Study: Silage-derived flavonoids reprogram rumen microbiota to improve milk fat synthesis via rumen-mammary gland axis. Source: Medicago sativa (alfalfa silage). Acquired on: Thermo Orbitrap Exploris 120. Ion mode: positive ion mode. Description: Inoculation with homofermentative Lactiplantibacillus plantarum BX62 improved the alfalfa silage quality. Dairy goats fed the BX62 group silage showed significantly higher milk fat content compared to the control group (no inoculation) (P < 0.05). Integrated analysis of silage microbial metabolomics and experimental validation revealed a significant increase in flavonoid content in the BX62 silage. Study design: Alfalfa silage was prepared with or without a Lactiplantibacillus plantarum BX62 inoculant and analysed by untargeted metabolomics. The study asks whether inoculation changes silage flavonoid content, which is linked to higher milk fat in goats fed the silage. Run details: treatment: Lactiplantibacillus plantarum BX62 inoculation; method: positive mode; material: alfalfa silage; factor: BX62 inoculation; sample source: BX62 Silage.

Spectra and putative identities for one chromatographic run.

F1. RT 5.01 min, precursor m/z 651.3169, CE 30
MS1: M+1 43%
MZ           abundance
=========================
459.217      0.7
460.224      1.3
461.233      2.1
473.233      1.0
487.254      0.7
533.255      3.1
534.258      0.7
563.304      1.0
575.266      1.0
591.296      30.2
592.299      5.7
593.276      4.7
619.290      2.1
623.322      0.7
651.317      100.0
Ion C38H43N4O6+, likely [M+H]+ of C38H42N4O6; structure open. (p = 0.92).
Peak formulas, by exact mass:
  m/z 651.317 precursor
  m/z 619.290 C37H39N4O5+ loss of CH4O
  m/z 593.276 C35H37N4O5+ loss of C3H6O
  m/z 591.296 C36H39N4O4+ loss of C2H4O2
  m/z 533.255 C33H33N4O3+ loss of C5H10O3
Candidates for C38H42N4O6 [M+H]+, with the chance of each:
  C=CCOC(=O)CCC1C(C)C2=Cc3[nH]c(c(C=C)c3C)C=c3[nH]c(c(CC)c3=CO)C=c3[nH]c4c(c3C)C(=O)C(C(=O)OC)C=4C1N2: 9%
  C=CCOC(=O)CCC1C2=C3c4[nH]c(c(C)c4C4(O)OC34C(=O)OC)C=c3[nH]c(c(C)c3CC)=Cc3[nH]c(c(C)c3C=C)C=C(N2)C1C: 4%
  not listed: 87%

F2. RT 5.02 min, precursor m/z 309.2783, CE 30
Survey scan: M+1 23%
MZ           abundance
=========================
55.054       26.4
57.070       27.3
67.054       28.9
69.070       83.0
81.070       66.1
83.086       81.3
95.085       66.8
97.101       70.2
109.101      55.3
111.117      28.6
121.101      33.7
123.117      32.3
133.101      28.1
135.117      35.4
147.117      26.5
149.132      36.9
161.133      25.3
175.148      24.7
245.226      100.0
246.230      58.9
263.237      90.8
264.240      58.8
The ion is C20H37O2+. (p = 1.00).
Peak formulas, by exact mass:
  m/z 263.237 C18H31O+ loss of C2H6O
  m/z 245.226 C18H29+ loss of C2H8O2
  m/z 161.133 C12H17+ loss of C8H20O2
  m/z 149.132 C11H17+ loss of C9H20O2
  m/z 147.117 C11H15+ loss of C9H22O2
  m/z 135.117 C10H15+ loss of C10H22O2
  m/z 133.101 C10H13+ loss of C10H24O2
  m/z 123.117 C9H15+ loss of C11H22O2
  m/z 121.101 C9H13+ loss of C11H24O2
  m/z 111.117 C8H15+ loss of C12H22O2
  m/z 109.101 C8H13+
  m/z 97.101 C7H13+
  m/z 95.085 C7H11+
  m/z 83.086 C6H11+
  m/z 81.070 C6H9+
  m/z 69.070 C5H9+
  m/z 67.054 C5H7+
  m/z 57.070 C4H9+
  m/z 55.054 C4H7+

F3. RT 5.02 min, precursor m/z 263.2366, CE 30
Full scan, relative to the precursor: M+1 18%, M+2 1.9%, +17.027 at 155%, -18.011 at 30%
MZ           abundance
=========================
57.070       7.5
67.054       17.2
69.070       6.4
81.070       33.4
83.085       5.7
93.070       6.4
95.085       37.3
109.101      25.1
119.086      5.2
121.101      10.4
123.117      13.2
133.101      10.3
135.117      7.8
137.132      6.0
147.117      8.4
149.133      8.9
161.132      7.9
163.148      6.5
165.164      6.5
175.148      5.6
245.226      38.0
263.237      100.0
The ion is C18H31O+. (p = 1.00).
Peak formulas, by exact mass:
  m/z 263.237 precursor
  m/z 245.226 C18H29+ loss of H2O
  m/z 175.148 C13H19+ loss of C5H12O
  m/z 165.164 C12H21+ loss of C6H10O
  m/z 163.148 C12H19+ loss of C6H12O
  m/z 161.132 C12H17+ loss of C6H14O
  m/z 149.133 C11H17+ loss of C7H14O
  m/z 147.117 C11H15+ loss of C7H16O
  m/z 137.132 C10H17+ loss of C8H14O
  m/z 135.117 C10H15+ loss of C8H16O
  m/z 133.101 C10H13+ loss of C8H18O
  m/z 123.117 C9H15+ loss of C9H16O
  m/z 121.101 C9H13+ loss of C9H18O
  m/z 119.086 C9H11+ loss of C9H20O
  m/z 109.101 C8H13+ loss of C10H18O
  m/z 95.085 C7H11+ loss of C11H20O
  m/z 93.070 C7H9+ loss of C11H22O
  m/z 83.085 C6H11+ loss of C12H20O
  m/z 81.070 C6H9+ loss of C12H22O
  m/z 69.070 C5H9+ loss of C13H22O
  m/z 67.054 C5H7+ loss of C13H24O
  m/z 57.070 C4H9+

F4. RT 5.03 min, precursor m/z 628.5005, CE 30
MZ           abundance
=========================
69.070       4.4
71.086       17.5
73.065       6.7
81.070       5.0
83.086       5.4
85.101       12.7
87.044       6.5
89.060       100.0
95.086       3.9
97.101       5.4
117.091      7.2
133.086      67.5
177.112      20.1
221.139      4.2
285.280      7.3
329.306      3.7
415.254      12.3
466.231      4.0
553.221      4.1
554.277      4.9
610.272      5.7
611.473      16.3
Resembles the [M+NH4]+ spectrum of Polidocanol (CCCCCCCCCCCCOCCOCCOCCOCCOCCOCCOCCOCCOCCO, m/z 600.4681); the precursor differs by +C2H4. Ion C32H70NO10+, neutral C32H66O10. The scaffold is a hypothesis.
Peak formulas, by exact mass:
  m/z 611.473 C32H67O10+ loss of NH3
  m/z 415.254 C18H39O10+
  m/z 221.139 C10H21O5+
  m/z 177.112 C8H17O4+
  m/z 133.086 C6H13O3+
  m/z 117.091 C6H13O2+
  m/z 97.101 C7H13+
  m/z 89.060 C4H9O2+
  m/z 87.044 C4H7O2+
  m/z 85.101 C6H13+
  m/z 83.086 C6H11+
  m/z 73.065 C4H9O+
  m/z 71.086 C5H11+
  m/z 69.070 C5H9+

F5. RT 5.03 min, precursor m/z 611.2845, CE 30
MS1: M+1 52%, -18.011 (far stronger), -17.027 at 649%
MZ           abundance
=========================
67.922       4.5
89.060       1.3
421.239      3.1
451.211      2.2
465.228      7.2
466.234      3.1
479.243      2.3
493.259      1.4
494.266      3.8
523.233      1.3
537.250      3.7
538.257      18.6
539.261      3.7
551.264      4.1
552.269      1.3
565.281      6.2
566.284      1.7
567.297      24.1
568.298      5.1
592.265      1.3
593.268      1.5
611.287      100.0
Ion C35H39N4O6+, likely [M+H]+ of C35H38N4O6; structure open. (p = 0.95).
Peak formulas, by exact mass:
  m/z 611.287 precursor
  m/z 567.297 C34H39N4O4+ loss of CO2
  m/z 565.281 C34H37N4O4+ loss of CH2O2
  m/z 551.264 C33H35N4O4+ loss of C2H4O2
  m/z 537.250 C32H33N4O4+ loss of C3H6O2
  m/z 523.233 C31H31N4O4+ loss of C4H8O2
  m/z 479.243 C30H31N4O2+ loss of C5H8O4
  m/z 465.228 C29H29N4O2+ loss of C6H10O4
  m/z 421.239 C28H29N4+ loss of C7H10O6

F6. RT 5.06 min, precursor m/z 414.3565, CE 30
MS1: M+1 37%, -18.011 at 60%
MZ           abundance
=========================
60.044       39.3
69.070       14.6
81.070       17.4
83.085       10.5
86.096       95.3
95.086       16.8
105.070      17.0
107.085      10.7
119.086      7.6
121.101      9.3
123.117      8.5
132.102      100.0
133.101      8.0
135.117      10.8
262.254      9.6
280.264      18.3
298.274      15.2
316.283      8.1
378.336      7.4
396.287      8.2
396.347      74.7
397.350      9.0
The ion is C24H48NO4+. (p = 1.00).
Peak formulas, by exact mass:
  m/z 396.347 C24H46NO3+ loss of H2O
  m/z 378.336 C24H44NO2+ loss of 2 H2O
  m/z 298.274 C18H36NO2+ loss of C6H12O2
  m/z 280.264 C18H34NO+ loss of C6H14O3
  m/z 135.117 C10H15+
  m/z 133.101 C10H13+
  m/z 132.102 C6H14NO2+
  m/z 123.117 C9H15+
  m/z 121.101 C9H13+
  m/z 119.086 C9H11+
  m/z 107.085 C8H11+
  m/z 105.070 C8H9+
  m/z 95.086 C7H11+
  m/z 86.096 C5H12N+
  m/z 83.085 C6H11+
  m/z 81.070 C6H9+
  m/z 69.070 C5H9+
  m/z 60.044 C2H6NO+

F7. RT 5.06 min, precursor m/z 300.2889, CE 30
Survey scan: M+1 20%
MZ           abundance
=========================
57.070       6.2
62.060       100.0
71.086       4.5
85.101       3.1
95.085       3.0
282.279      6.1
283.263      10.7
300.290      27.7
Neutral formula C18H37NO2 ([M+H]+); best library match Palmitoylethanolamide, SMILES C(O)CNC(=O)CCCCCCCCCCCCCCC. In shorthand, NAE 16:0. The spectrum does not place double bonds or branches.
Peak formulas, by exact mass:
  m/z 300.290 precursor
  m/z 283.263 C18H35O2+ loss of NH3
  m/z 282.279 C18H36NO+ loss of H2O
  m/z 95.085 C7H11+
  m/z 85.101 C6H13+
  m/z 71.086 C5H11+
  m/z 62.060 C2H8NO+
  m/z 57.070 C4H9+

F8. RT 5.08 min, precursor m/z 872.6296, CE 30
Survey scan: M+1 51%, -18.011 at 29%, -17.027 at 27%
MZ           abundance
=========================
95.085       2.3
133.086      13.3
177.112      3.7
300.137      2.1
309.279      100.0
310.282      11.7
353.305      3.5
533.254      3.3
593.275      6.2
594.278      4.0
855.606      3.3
Unassigned.

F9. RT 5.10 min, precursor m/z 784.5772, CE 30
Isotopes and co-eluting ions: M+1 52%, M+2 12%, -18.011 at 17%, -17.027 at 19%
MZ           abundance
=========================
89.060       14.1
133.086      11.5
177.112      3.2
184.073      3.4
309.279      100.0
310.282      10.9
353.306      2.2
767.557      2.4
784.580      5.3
Ion C40H82NO13+, likely [M+NH4]+ of C40H78O13; structure open. (p = 0.98).
Peak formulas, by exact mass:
  m/z 784.580 precursor
  m/z 309.279 C20H37O2+
  m/z 133.086 C6H13O3+
  m/z 89.060 C4H9O2+
Candidates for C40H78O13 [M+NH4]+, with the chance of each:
  CCCCCCCCC=CCCCCCCCC(=O)OCCOCCOCCOCCOCCOCCOCCOCCOCCOCCOCCO (in silico): 20%
  not listed: 80%

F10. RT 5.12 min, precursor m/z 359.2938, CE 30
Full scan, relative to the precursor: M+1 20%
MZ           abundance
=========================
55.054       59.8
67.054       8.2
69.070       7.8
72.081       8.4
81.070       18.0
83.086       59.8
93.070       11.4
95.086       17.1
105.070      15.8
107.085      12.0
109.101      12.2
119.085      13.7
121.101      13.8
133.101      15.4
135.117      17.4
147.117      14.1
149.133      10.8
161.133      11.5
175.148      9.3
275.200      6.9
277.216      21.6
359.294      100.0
The ion is C24H39O2+. (p = 0.99).
Peak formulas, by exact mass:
  m/z 359.294 precursor
  m/z 277.216 C18H29O2+ loss of C6H10
  m/z 275.200 C18H27O2+ loss of C6H12
  m/z 175.148 C13H19+ loss of C11H20O2
  m/z 161.133 C12H17+ loss of C12H22O2
  m/z 149.133 C11H17+
  m/z 147.117 C11H15+
  m/z 135.117 C10H15+
  m/z 133.101 C10H13+
  m/z 121.101 C9H13+
  m/z 119.085 C9H11+
  m/z 109.101 C8H13+
  m/z 107.085 C8H11+
  m/z 105.070 C8H9+
  m/z 95.086 C7H11+
  m/z 93.070 C7H9+
  m/z 83.086 C6H11+
  m/z 81.070 C6H9+
  m/z 69.070 C5H9+
  m/z 67.054 C5H7+
  m/z 55.054 C4H7+

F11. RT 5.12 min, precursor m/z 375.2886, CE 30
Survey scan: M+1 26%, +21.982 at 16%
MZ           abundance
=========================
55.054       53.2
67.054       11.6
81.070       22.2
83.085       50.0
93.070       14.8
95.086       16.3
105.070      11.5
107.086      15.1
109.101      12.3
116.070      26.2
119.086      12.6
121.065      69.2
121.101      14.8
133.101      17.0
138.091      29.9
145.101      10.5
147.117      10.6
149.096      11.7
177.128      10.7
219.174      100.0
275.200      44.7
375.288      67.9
The ion is C24H39O3+. (p = 0.99).
Peak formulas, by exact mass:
  m/z 375.288 precursor
  m/z 275.200 C18H27O2+ loss of C6H12O
  m/z 219.174 C15H23O+ loss of C9H16O2
  m/z 177.128 C12H17O+ loss of C12H22O2
  m/z 149.096 C10H13O+
  m/z 147.117 C11H15+
  m/z 145.101 C11H13+
  m/z 133.101 C10H13+
  m/z 121.101 C9H13+
  m/z 121.065 C8H9O+
  m/z 119.086 C9H11+
  m/z 109.101 C8H13+
  m/z 107.086 C8H11+
  m/z 105.070 C8H9+
  m/z 95.086 C7H11+
  m/z 93.070 C7H9+
  m/z 83.085 C6H11+
  m/z 81.070 C6H9+
  m/z 67.054 C5H7+
  m/z 55.054 C4H7+

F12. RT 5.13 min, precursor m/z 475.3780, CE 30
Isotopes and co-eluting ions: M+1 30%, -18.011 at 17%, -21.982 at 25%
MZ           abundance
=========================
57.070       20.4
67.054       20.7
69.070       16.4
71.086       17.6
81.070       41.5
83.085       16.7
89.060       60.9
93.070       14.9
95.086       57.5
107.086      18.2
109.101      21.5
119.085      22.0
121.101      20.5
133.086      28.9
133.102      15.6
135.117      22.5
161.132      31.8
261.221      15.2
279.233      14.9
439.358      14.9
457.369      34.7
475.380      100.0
Best ion formula, uncertain: C30H51O4+. (p = 0.53).
Peak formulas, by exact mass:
  m/z 475.380 precursor
  m/z 457.369 C30H49O3+ loss of H2O
  m/z 261.221 C18H29O+
  m/z 161.132 C12H17+
  m/z 135.117 C10H15+
  m/z 133.102 C10H13+
  m/z 121.101 C9H13+
  m/z 119.085 C9H11+
  m/z 109.101 C8H13+
  m/z 107.086 C8H11+
  m/z 95.086 C7H11+
  m/z 93.070 C7H9+
  m/z 83.085 C6H11+
  m/z 81.070 C6H9+
  m/z 71.086 C5H11+
  m/z 69.070 C5H9+
  m/z 67.054 C5H7+
  m/z 57.070 C4H9+
